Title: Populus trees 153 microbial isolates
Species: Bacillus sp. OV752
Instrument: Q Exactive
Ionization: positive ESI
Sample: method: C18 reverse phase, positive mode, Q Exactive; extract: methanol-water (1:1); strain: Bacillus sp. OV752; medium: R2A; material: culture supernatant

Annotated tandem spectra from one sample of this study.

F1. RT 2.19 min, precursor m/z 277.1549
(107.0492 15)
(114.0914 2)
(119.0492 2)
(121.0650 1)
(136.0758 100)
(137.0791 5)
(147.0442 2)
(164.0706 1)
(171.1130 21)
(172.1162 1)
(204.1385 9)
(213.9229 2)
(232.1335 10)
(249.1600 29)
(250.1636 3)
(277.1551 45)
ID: Tentative: Cyclo(Tyr-Leu) (C15H20N2O3, [M+H]+), CC(C)CC1NC(=O)C(Cc2ccc(O)cc2)NC1=O, or a close isomer.

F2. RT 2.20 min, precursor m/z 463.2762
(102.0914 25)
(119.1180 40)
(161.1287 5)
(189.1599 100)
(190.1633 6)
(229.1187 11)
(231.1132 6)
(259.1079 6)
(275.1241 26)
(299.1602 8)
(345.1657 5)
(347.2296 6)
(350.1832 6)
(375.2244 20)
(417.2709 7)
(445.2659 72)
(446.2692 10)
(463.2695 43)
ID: C20H39N4O8+; most likely C20H38N4O8 as [M+H]+. No structure assigned. (p = 0.99)

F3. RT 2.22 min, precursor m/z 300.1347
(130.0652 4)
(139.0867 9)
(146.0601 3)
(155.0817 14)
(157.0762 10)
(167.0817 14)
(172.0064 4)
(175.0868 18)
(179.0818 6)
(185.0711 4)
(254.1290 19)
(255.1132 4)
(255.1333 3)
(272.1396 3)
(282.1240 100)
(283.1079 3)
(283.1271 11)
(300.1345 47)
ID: Fragment formulas: 282.1240 C16H16N3O2+, 254.1290 C15H16N3O+, 175.0868 C10H11N2O+. C16H18N3O3+; most likely C16H17N3O3 as [M+H]+. No structure assigned. (p = 0.97).
Ranked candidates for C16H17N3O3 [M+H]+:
- O=C1C2CC3(O)c4ccccc4NC3N2C(=O)C2CCCN12 0.45
- O=C1NC(CC23OC2Nc2ccccc23)C(=O)N2CCCC12 (in silico) 0.03
- not listed 0.52

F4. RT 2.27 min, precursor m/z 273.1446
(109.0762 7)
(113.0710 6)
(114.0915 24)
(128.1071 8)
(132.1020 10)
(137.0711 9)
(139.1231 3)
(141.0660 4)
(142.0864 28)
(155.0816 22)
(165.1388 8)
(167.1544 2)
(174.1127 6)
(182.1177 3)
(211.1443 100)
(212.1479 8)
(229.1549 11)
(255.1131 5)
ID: Peaks explained: 211.1443 C11H19N2O2+, 142.0864 C7H12NO2+, 114.0915 C6H12NO+. C12H21N2O5+; most likely C12H20N2O5 as [M+H]+. No structure assigned. Class: Carboxylic acids and derivatives. (p = 0.74)

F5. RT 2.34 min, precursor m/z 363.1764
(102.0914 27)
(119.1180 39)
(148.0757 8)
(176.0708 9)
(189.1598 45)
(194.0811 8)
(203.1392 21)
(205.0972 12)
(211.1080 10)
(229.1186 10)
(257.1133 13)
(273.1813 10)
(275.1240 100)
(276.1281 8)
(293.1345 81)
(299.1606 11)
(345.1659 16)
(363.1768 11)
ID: C15H27N2O8+; most likely C15H26N2O8 as [M+H]+. No structure assigned. (p = 1.00)

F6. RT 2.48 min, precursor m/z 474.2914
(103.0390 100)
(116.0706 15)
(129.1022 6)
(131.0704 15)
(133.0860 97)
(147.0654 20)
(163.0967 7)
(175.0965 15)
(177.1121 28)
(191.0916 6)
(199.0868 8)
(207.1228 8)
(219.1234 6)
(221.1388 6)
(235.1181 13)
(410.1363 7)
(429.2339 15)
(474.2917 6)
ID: Main product ions: 177.1121 C8H17O4+, 175.0965 C8H15O4+, 147.0654 C6H11O4+, 133.0860 C6H13O3+, 131.0704 C6H11O3+, 103.0390 C4H7O3+. C20H44NO11+; most likely C20H40O11 as [M+NH4]+. No structure assigned. (p = 0.95)

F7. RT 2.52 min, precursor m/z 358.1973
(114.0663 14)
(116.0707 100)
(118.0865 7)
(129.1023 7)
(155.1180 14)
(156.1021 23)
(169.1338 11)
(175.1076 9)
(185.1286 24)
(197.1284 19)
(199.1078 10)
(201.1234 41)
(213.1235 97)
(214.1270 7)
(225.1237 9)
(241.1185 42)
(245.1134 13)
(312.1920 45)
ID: Peaks explained: 312.1920 C15H26N3O4+, 241.1185 C11H17N2O4+, 213.1235 C10H17N2O3+, 116.0707 C5H10NO2+. C16H28N3O6+; most likely C16H27N3O6 as [M+H]+. No structure assigned. (p = 0.98)

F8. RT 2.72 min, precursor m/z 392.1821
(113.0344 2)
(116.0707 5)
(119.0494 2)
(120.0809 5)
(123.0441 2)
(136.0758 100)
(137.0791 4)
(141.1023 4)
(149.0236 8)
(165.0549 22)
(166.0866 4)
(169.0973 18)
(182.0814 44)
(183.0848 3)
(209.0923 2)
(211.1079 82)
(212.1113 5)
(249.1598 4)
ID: C19H26N3O6+; most likely C19H25N3O6 as [M+H]+. No structure assigned. (p = 0.79)
